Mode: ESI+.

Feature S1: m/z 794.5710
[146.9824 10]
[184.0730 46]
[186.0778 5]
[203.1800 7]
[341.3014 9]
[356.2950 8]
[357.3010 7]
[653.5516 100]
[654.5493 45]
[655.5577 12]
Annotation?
The ion is C45H81NO8P+. Class: Glycerophospholipids. RT 8.2 min.
Assigned peaks: 653.5516 C43H73O4+; 357.3010 C21H41O4+; 356.2950 C24H38NO+; 203.1800 C15H23+

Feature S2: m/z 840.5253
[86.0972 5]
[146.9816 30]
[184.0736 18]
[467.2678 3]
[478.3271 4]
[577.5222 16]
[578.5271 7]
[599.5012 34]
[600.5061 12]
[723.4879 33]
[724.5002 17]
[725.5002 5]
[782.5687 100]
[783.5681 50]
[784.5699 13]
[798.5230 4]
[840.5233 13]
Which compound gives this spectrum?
No confident match or formula. RT 8.4 min.

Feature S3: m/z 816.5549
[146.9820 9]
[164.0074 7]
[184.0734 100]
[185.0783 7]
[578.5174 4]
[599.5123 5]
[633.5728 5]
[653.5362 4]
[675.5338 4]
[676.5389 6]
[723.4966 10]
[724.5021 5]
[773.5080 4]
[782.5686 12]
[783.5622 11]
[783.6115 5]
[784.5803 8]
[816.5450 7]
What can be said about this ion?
Best ion formula, uncertain: C47H79NO8P+. RT 8.5 min.
Assigned peaks: 816.5450 C47H79NO8P+ (precursor); 723.4966 C41H72O8P+ (C6H7N lost)

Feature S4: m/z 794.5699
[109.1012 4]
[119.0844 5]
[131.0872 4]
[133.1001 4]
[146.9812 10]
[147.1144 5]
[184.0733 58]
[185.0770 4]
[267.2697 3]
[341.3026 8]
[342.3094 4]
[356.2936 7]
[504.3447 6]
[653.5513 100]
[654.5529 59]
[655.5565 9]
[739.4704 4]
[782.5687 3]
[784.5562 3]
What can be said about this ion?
The ion is C45H81NO8P+. Class: Glycerophospholipids. RT 8.7 min.
Assigned peaks: 653.5513 C43H73O4+; 504.3447 C26H51NO6P+; 356.2936 C24H38NO+

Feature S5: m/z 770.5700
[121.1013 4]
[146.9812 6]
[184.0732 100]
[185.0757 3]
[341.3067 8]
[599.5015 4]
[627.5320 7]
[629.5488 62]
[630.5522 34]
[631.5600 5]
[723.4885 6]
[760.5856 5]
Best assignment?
The ion is C43H81NO8P+. Class: Glycerophospholipids. RT 9.4 min.
Assigned peaks: 629.5488 C41H73O4+; 599.5015 C39H67O4+; 121.1013 C9H13+

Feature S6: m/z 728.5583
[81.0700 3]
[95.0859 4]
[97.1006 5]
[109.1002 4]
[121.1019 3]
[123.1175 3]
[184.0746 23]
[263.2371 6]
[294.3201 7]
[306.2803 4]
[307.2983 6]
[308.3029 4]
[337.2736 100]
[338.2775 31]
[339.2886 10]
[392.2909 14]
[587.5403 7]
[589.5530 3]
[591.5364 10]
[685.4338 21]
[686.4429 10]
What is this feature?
The ion is C41H79NO7P+. Class: Glycerophospholipids. RT 9.5 min.
Assigned peaks: 591.5364 C38H71O4+; 587.5403 C39H71O3+; 392.2909 C24H40O4+•; 339.2886 C21H39O3+; 337.2736 C21H37O3+; 263.2371 C18H31O+; 97.1006 C7H13+

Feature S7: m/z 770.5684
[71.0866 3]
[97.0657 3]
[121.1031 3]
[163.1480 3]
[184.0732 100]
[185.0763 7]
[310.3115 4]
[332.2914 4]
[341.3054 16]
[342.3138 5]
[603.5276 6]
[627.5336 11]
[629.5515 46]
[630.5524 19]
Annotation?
The ion is C43H81NO8P+. Class: Glycerophospholipids. RT 9.9 min.
Assigned peaks: 629.5515 C41H73O4+; 627.5336 C41H71O4+; 341.3054 C21H41O3+

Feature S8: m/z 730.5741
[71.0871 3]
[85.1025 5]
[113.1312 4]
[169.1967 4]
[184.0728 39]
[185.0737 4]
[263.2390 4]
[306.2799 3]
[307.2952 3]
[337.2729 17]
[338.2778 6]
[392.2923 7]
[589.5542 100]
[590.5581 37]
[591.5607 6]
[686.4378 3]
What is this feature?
The ion is C41H81NO7P+. Class: Glycerophospholipids. RT 10.1 min.
Assigned peaks: 589.5542 C39H73O3+; 392.2923 C20H43NO4P+; 337.2729 C21H37O3+

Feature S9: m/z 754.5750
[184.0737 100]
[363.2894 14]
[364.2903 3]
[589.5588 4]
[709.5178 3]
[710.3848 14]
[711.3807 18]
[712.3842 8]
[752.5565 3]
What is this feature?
The ion is C43H81NO7P+. Class: Glycerophospholipids. RT 10.4 min.
Assigned peaks: 363.2894 C23H39O3+

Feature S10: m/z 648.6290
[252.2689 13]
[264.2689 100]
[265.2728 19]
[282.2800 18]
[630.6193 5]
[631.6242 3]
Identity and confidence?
Level 3: Cer 18:1;O2/24:1 | C42H81NO3 | [M+H]+. RT 11.6 min.
Assigned peaks: 630.6193 C42H80NO2+ (H2O lost); 282.2800 C18H36NO+; 264.2689 C18H34N+; 252.2689 C17H34N+

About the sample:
Instrument: maXis
This injection: blank injection
Extract: ethanol
Method: C18 RP-UPLC, Bruker maXis Impact QTOF
Material: food
Data set: ONR - Human Diet - QTOF
Tags: food
